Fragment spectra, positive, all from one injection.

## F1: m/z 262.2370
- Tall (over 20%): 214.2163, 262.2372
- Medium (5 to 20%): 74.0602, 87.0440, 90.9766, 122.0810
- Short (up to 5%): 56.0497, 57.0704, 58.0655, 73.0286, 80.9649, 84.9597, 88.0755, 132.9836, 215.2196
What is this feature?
Composition C14H32NO3+; not identified further. Class: Organonitrogen compounds. Retention 3.1 min.
Fragment ions: 262.2372 C14H32NO3+ (precursor); 214.2163 C13H28NO+ loss of CH4O2; 122.0810 C4H12NO3+ loss of C10H20; 88.0755 C4H10NO+ loss of C10H22O2; 87.0440 C4H7O2+ loss of C10H25NO; 74.0602 C3H8NO+ loss of C11H24O2; 73.0286 C3H5O2+ loss of C11H27NO; 58.0655 C3H8N+; 57.0704 C4H9+; 56.0497 C3H6N+
Ranked candidates for C14H32NO3 [M]+: CCCCCCCCCC[N+](O)(CCO)CCO (in silico): 15%; other: 85%

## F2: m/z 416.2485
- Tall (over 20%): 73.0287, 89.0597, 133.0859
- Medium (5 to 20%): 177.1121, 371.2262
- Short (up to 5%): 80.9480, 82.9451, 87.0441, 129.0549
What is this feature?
Likely formula C17H34O10 ([M+NH4]+, ion C17H38NO10+). Class: Carboxylic acids and derivatives. Retention 3.1 min.
Fragment ions: 371.2262 C16H35O9+ loss of CH3NO; 177.1121 C8H17O4+; 133.0859 C6H13O3+; 89.0597 C4H9O2+; 87.0441 C4H7O2+; 73.0287 C3H5O2+
Ranked candidates for C17H34O10 [M+NH4]+: O=COCCOCCOCCOCCOCCOCCOCCOCCO (in silico): 21%; other: 79%

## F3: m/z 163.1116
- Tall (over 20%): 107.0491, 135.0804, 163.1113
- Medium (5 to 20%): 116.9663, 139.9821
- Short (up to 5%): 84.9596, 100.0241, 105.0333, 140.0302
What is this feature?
Composition C11H15O+; not identified further. May be an in-source fragment. Retention 3.1 min.
Fragment ions: 163.1113 C11H15O+ (precursor); 135.0804 C9H11O+ loss of C2H4; 107.0491 C7H7O+ loss of C4H8

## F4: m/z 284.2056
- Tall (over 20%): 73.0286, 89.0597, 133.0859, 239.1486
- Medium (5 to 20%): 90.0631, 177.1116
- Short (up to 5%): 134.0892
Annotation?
Likely formula C12H26O6 ([M+NH4]+, ion C12H30NO6+). Class: Organooxygen compounds. Retention 3.1 min.
Fragment ions: 239.1486 C10H23O6+ loss of C2H7N; 133.0859 C6H13O3+ loss of C6H17NO3; 89.0597 C4H9O2+ loss of C8H21NO4; 73.0286 C3H5O2+
Ranked candidates for C12H26O6 [M+NH4]+: 3,6,9,12,15-Pentaoxaheptadecan-1-ol, CCOCCOCCOCCOCCOCCO: 54%; other: 46%

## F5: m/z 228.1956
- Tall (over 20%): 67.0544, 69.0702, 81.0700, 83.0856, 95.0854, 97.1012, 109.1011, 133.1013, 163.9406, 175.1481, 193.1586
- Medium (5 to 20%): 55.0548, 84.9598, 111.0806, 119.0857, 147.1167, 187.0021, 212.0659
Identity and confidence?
Composition C13H26NO2+; not identified further. Retention 3.3 min.
Fragment ions: 193.1586 C13H21O+ loss of H2O + NH3; 175.1481 C13H19+ loss of 2 H2O + NH3; 147.1167 C11H15+ loss of C2H11NO2; 133.1013 C10H13+ loss of C3H13NO2; 119.0857 C9H11+ loss of C4H15NO2; 111.0806 C7H11O+ loss of C6H15NO; 109.1011 C8H13+ loss of C5H13NO2; 97.1012 C7H13+ loss of C6H13NO2; 95.0854 C7H11+ loss of C6H15NO2; 83.0856 C6H11+ loss of C7H15NO2; 81.0700 C6H9+ loss of C7H17NO2; 69.0702 C5H9+ loss of C8H17NO2; 67.0544 C5H7+ loss of C8H19NO2; 55.0548 C4H7+ loss of C9H19NO2

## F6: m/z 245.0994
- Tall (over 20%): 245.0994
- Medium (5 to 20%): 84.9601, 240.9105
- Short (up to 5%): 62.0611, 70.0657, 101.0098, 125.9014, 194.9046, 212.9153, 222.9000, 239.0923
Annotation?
Not annotated. Retention 3.3 min.

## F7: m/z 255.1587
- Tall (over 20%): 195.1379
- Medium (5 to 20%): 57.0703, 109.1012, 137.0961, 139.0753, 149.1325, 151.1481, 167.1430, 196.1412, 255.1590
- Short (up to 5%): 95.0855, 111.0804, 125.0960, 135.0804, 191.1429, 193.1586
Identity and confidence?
Composition C14H23O4+; not identified further. Retention 3.4 min.
Fragment ions: 255.1590 C14H23O4+ (precursor); 195.1379 C12H19O2+ loss of C2H4O2; 167.1430 C11H19O+ loss of C3H4O3; 151.1481 C11H19+ loss of C3H4O4; 149.1325 C11H17+ loss of C3H6O4; 139.0753 C8H11O2+ loss of C6H12O2; 137.0961 C9H13O+ loss of C5H10O3; 125.0960 C8H13O+ loss of C6H10O3; 109.1012 C8H13+ loss of C6H10O4; 57.0703 C4H9+ loss of C10H14O4

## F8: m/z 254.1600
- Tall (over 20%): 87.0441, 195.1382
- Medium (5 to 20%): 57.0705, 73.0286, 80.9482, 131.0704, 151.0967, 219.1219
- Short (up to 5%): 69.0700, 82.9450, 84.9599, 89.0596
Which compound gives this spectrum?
Likely formula C10H20O6 ([M+NH4]+, ion C10H24NO6+). Retention 3.5 min.
Fragment ions: 219.1219 C10H19O5+ loss of H2O + NH3; 151.0967 C6H15O4+ loss of C4H9NO2; 131.0704 C6H11O3+ loss of C4H13NO3; 87.0441 C4H7O2+ loss of C6H17NO4; 73.0286 C3H5O2+ loss of C7H19NO4; 57.0705 C4H9+ loss of C6H15NO6
Ranked candidates for C10H20O6 [M+NH4]+: O=CCOCCOCCOCCOCCO: 7%; 2-[2-[2-(2-hydroxyethoxy)ethoxy]ethoxy]ethyl acetate, CC(=O)OCCOCCOCCOCCO (in silico): 3%; other: 90%

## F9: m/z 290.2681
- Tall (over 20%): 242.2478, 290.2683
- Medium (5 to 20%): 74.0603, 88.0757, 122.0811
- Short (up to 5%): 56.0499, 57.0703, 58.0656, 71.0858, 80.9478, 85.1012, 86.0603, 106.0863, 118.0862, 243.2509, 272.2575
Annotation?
Composition C16H36NO3+; not identified further. Class: Organonitrogen compounds. Retention 3.5 min.
Fragment ions: 290.2683 C16H36NO3+ (precursor); 272.2575 C16H34NO2+ loss of H2O; 242.2478 C15H32NO+ loss of CH4O2; 122.0811 C4H12NO3+ loss of C12H24; 118.0862 C5H12NO2+ loss of C11H24O; 106.0863 C4H12NO2+ loss of C12H24O; 88.0757 C4H10NO+; 86.0603 C4H8NO+; 74.0603 C3H8NO+; 71.0858 C5H11+; 58.0656 C3H8N+; 57.0703 C4H9+; 56.0499 C3H6N+

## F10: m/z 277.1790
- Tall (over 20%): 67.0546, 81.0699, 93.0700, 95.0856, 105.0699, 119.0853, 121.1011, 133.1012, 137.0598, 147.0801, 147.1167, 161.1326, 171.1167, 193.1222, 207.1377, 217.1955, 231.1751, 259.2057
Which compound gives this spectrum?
Composition C17H25O3+; not identified further. Retention 3.5 min.
Fragment ions: 231.1751 C16H23O+ loss of CH2O2; 207.1377 C13H19O2+ loss of C4H6O; 193.1222 C12H17O2+ loss of C5H8O; 171.1167 C13H15+ loss of C4H10O3; 161.1326 C12H17+ loss of C5H8O3; 147.1167 C11H15+ loss of C6H10O3; 147.0801 C10H11O+ loss of C7H14O2; 137.0598 C8H9O2+ loss of C9H16O; 133.1012 C10H13+ loss of C7H12O3; 121.1011 C9H13+ loss of C8H12O3; 119.0853 C9H11+ loss of C8H14O3; 105.0699 C8H9+ loss of C9H16O3; 95.0856 C7H11+ loss of C10H14O3; 93.0700 C7H9+ loss of C10H16O3; 81.0699 C6H9+ loss of C11H16O3; 67.0546 C5H7+

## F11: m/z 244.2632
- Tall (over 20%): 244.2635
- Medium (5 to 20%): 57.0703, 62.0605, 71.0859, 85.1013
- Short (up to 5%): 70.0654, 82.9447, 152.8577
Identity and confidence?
Composition C15H34NO+; not identified further. Retention 3.5 min.
Fragment ions: 244.2635 C15H34NO+ (precursor); 85.1013 C6H13+ loss of C9H21NO; 71.0859 C5H11+ loss of C10H23NO; 70.0654 C4H8N+ loss of C11H26O; 62.0605 C2H8NO+ loss of C13H26; 57.0703 C4H9+ loss of C11H25NO

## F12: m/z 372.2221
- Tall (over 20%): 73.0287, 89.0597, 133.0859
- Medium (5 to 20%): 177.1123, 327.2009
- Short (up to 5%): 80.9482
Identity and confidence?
Likely formula C15H30O9 ([M+NH4]+, ion C15H34NO9+). Class: Carboxylic acids and derivatives. Retention 3.6 min.
Fragment ions: 327.2009 C14H31O8+ loss of CH3NO; 177.1123 C8H17O4+ loss of C7H17NO5; 133.0859 C6H13O3+; 89.0597 C4H9O2+; 73.0287 C3H5O2+
Ranked candidates for C15H30O9 [M+NH4]+: O=COCCOCCOCCOCCOCCOCCOCCO (in silico): 22%; O=C(O)CCOCCOCCOCCOCCOCCOCCO: 5%; other: 73%

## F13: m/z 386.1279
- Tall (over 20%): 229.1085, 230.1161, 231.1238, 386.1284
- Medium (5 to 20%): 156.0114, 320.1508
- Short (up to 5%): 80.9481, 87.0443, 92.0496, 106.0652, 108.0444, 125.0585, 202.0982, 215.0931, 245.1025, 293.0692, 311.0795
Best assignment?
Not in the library, but it fragments like Sulfapyrazole (Cc1cc(NS(=O)(=O)c2ccc(N)cc2)n(-c2ccccc2)n1) offset by +57.0215 = +C2H3NO. So [M+H]+ of C18H19N5O3S. Treat the relationship as a lead only. Retention 3.6 min.
Fragment ions: 386.1284 C18H20N5O3S+ (precursor); 293.0692 C12H13N4O3S+ loss of C6H7N; 231.1238 C12H15N4O+ loss of C6H5NO2S; 230.1161 C12H14N4O+•; 229.1085 C12H13N4O+ loss of C6H7NO2S; 215.0931 C11H11N4O+ loss of C7H9NO2S; 202.0982 C11H12N3O+ loss of C7H8N2O2S; 156.0114 C6H6NO2S+; 108.0444 C6H6NO+; 106.0652 C7H8N+; 92.0496 C6H6N+

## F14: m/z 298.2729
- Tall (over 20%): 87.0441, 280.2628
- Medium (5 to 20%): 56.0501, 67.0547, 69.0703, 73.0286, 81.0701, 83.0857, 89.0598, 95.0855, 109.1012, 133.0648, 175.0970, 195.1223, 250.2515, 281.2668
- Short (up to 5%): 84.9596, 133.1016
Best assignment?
Best ion formula, uncertain: C18H36NO2+. Retention 3.8 min.
Fragment ions: 280.2628 C18H34NO+ loss of H2O; 250.2515 C17H32N+ loss of CH4O2; 133.1016 C10H13+ loss of C8H23NO2; 109.1012 C8H13+ loss of C10H23NO2; 95.0855 C7H11+; 87.0441 C4H7O2+; 83.0857 C6H11+; 81.0701 C6H9+; 73.0286 C3H5O2+; 69.0703 C5H9+; 67.0547 C5H7+; 56.0501 C3H6N+

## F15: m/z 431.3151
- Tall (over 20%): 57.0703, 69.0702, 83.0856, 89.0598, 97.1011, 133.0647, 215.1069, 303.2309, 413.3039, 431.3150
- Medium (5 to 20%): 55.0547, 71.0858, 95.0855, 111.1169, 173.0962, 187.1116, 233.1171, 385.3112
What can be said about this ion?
Composition C27H43O4+; not identified further. Retention 3.8 min.
Fragment ions: 431.3150 C27H43O4+ (precursor); 413.3039 C27H41O3+ loss of H2O; 385.3112 C26H41O2+ loss of CH2O2; 303.2309 C20H31O2+ loss of C7H12O2; 233.1171 C14H17O3+ loss of C13H26O; 215.1069 C14H15O2+; 187.1116 C13H15O+; 173.0962 C12H13O+; 133.0647 C9H9O+; 111.1169 C8H15+; 97.1011 C7H13+; 95.0855 C7H11+; 83.0856 C6H11+; 71.0858 C5H11+; 69.0702 C5H9+; 57.0703 C4H9+; 55.0547 C4H7+

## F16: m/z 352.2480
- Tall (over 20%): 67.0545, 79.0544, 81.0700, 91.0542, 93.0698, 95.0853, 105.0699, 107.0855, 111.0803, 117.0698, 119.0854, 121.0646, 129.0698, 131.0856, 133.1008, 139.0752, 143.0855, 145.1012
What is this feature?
Likely formula C20H30O4 ([M+NH4]+, ion C20H34NO4+). Retention 3.9 min.
Fragment ions: 145.1012 C11H13+; 143.0855 C11H11+; 139.0752 C8H11O2+; 133.1008 C10H13+; 131.0856 C10H11+; 129.0698 C10H9+; 121.0646 C8H9O+; 119.0854 C9H11+; 117.0698 C9H9+; 111.0803 C7H11O+; 107.0855 C8H11+; 105.0699 C8H9+; 95.0853 C7H11+; 93.0698 C7H9+; 91.0542 C7H7+; 81.0700 C6H9+; 79.0544 C6H7+; 67.0545 C5H7+

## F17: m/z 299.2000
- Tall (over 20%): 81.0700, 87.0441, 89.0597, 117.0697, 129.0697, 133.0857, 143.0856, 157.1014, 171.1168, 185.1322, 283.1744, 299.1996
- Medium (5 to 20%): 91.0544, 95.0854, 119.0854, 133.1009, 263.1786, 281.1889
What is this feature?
Composition C20H27O2+; not identified further. Retention 3.9 min.
Fragment ions: 299.1996 C20H27O2+ (precursor); 281.1889 C20H25O+ loss of H2O; 263.1786 C20H23+ loss of 2 H2O; 185.1322 C14H17+ loss of C6H10O2; 171.1168 C13H15+ loss of C7H12O2; 157.1014 C12H13+ loss of C8H14O2; 143.0856 C11H11+ loss of C9H16O2; 133.1009 C10H13+ loss of C10H14O2; 129.0697 C10H9+ loss of C10H18O2; 119.0854 C9H11+ loss of C11H16O2; 117.0697 C9H9+ loss of C11H18O2; 95.0854 C7H11+; 91.0544 C7H7+; 87.0441 C4H7O2+; 81.0700 C6H9+

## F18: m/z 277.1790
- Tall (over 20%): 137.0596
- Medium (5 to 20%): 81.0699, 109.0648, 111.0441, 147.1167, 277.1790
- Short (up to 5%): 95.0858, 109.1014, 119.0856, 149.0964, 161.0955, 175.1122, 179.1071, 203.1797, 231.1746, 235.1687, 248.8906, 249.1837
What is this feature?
Composition C17H25O3+; not identified further. Retention 4.0 min.
Fragment ions: 277.1790 C17H25O3+ (precursor); 249.1837 C16H25O2+ loss of CO; 235.1687 C15H23O2+ loss of C2H2O; 231.1746 C16H23O+ loss of CH2O2; 203.1797 C15H23+ loss of C2H2O3; 179.1071 C11H15O2+ loss of C6H10O; 175.1122 C12H15O+ loss of C5H10O2; 149.0964 C10H13O+ loss of C7H12O2; 147.1167 C11H15+ loss of C6H10O3; 137.0596 C8H9O2+ loss of C9H16O; 111.0441 C6H7O2+ loss of C11H18O; 109.0648 C7H9O+ loss of C10H16O2; 81.0699 C6H9+ loss of C11H16O3

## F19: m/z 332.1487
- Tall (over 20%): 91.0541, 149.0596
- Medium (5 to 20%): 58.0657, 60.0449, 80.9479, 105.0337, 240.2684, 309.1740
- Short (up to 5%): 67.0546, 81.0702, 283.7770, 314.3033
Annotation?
Likely formula C18H18O5 ([M+NH4]+, ion C18H22NO5+). Retention 4.1 min.
Fragment ions: 149.0596 C9H9O2+ loss of C9H13NO3; 105.0337 C7H5O+; 91.0541 C7H7+; 81.0702 C6H9+
Ranked candidates for C18H18O5 [M+NH4]+: Diethylene glycol dibenzoate, O=C(OCCOCCOC(=O)c1ccccc1)c1ccccc1: 31%; 2-phenyl-2-[(2-phenyl-1,3-dioxolan-2-yl)oxy]-1,3-dioxolane, c1ccc(C2(OC3(c4ccccc4)OCCO3)OCCO2)cc1: 4%; other: 65%

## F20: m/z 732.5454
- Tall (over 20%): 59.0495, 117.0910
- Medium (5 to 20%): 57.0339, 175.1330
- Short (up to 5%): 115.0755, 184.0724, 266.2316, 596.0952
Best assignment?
C36H74O13, seen as [M+NH4]+; assigned to PPG (12), CC(O)COC(C)COC(C)COC(C)COC(C)COC(C)COC(C)COC(C)COC(C)COC(C)COC(C)COC(C)CO. Class: Organooxygen compounds. Retention 4.1 min.
Fragment ions: 175.1330 C9H19O3+; 117.0910 C6H13O2+; 115.0755 C6H11O2+; 59.0495 C3H7O+; 57.0339 C3H5O+
Ranked candidates for C36H74O13 [M+NH4]+: PPG (12), CC(O)COC(C)COC(C)COC(C)COC(C)COC(C)COC(C)COC(C)COC(C)COC(C)COC(C)COC(C)CO: 94%; other: 6%

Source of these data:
Source given for the study: environmental samples
Mass spectrometer: Q Exactive
Preparation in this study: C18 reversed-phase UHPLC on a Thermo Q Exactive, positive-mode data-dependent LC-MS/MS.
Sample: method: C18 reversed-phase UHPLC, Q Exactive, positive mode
Study: EMP 500 Metabolomics
Repository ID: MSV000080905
